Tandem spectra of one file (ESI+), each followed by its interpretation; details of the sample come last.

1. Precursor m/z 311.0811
80.0492:15 C5H6N+
92.0491:359 C6H6N+
108.0441:531 C6H6NO+
127.0500:37 C5H7N2O2+
154.0613:94 C6H8N3O2+
156.0766:737 C6H10N3O2+
157.0796:62
173.0587:70
245.1032:48 C12H13N4O2+ loss of H2O2S
311.0808:999 C12H15N4O4S+ precursor
ID: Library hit: Sulfadimethoxine; C12H14N4O4S; [M+H]+; COc1cc(NS(=O)(=O)c2ccc(N)cc2)nc(OC)n1. Belongs to Benzenoids > Benzene and substituted derivatives. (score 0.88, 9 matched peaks). RT = 7.1 min

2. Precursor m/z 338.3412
72.0434:152 C3H6NO+
83.0849:27 C6H11+
100.0750:468 C5H10NO+
142.1231:96 C8H16NO+
338.3415:999 C22H44NO+ precursor
ID: The ion is C22H44NO+. RT = 18.8 min

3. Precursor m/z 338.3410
69.0691:65 C5H9+
81.0693:62 C6H9+
83.0849:129 C6H11+
95.0850:67 C7H11+
97.1007:103 C7H13+
100.0753:97 C5H10NO+
114.0910:55 C6H12NO+
303.3042:72 C22H39+ loss of H2O + NH3
321.3148:175 C22H41O+ loss of NH3
338.3414:999 C22H44NO+ precursor
ID: C22H43NO, [M+H]+: FA 22:1 amide or an isomer (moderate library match). Double-bond position and branching are not determined. (fatty acid amide). RT = 18.9 min

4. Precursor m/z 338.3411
69.0688:67 C5H9+
81.0691:60 C6H9+
83.0847:137 C6H11+
95.0848:76 C7H11+
97.1004:108 C7H13+
100.0751:76 C5H10NO+
114.0907:53 C6H12NO+
303.3043:77 C22H39+ loss of H2O + NH3
321.3146:180 C22H41O+ loss of NH3
338.3412:999 C22H44NO+ precursor
ID: Lipid FA 22:1 amide (C22H43NO, [M+H]+), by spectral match. Compound class: fatty acid amide. RT = 19.0 min

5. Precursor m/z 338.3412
69.0693:79 C5H9+
83.0847:221 C6H11+
95.0854:111 C7H11+
97.1010:187 C7H13+
114.0909:81 C6H12NO+
135.1160:67 C10H15+
149.1316:44 C11H17+
321.3148:184 C22H41O+ loss of NH3
338.3416:999 C22H44NO+ precursor
ID: Level 3: C22H43NO | [M+H]+ | FA 22:1 amide or isomer. Double-bond position and branching are not determined. Compound class: fatty acid amide. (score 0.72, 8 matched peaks). RT = 19.4 min

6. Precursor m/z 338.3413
69.0693:62 C5H9+
83.0850:200 C6H11+
95.0856:119 C7H11+
97.1011:168 C7H13+
107.0863:76 C8H11+
121.1006:84 C9H13+
135.1166:47 C10H15+
149.1322:39 C11H17+
321.3156:185 C22H41O+ loss of NH3
338.3422:999 C22H44NO+ precursor
ID: C22H43NO, [M+H]+: FA 22:1 amide or an isomer (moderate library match). Compound class: fatty acid amide. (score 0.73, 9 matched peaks). RT = 19.5 min

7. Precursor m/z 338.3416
74.0954:462 C4H12N+
83.0848:274 C6H11+
95.0852:160 C7H11+
97.1003:220 C7H13+
109.1012:90 C8H13+
121.1012:101 C9H13+
338.3422:999 C22H44NO+ precursor
ID: The ion is C22H44NO+. RT = 19.9 min.
Candidates for C22H43NO [M+H]+, with the chance of each: N-butyloctadec-9-enamide, CCCCCCCCC=CCCCCCCCC(=O)NCCCC, p=11%; N-methyl-N-propan-2-yloctadec-9-enamide, CCCCCCCCC=CCCCCCCCC(=O)N(C)C(C)C, p=3%; something else, p=86%

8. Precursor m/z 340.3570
74.0955:186 C4H12N+
83.0844:30 C6H11+
95.0848:23 C7H11+
97.1005:22 C7H13+
338.3411:101
340.3575:999 C22H46NO+ precursor
ID: The ion is C22H46NO+. RT = 20.0 min

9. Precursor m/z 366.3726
69.0693:67 C5H9+
83.0849:140 C6H11+
95.0852:69 C7H11+
97.1007:160 C7H13+
109.1005:55 C8H13+
111.1168:45 C8H15+
125.0960:32 C8H13O+
135.1161:31 C10H15+
349.3462:262 C24H45O+ loss of NH3
366.3730:999 C24H48NO+ precursor
ID: The ion is C24H48NO+. RT = 20.3 min

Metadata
Acquired on: impact II
Run type: blank
Project: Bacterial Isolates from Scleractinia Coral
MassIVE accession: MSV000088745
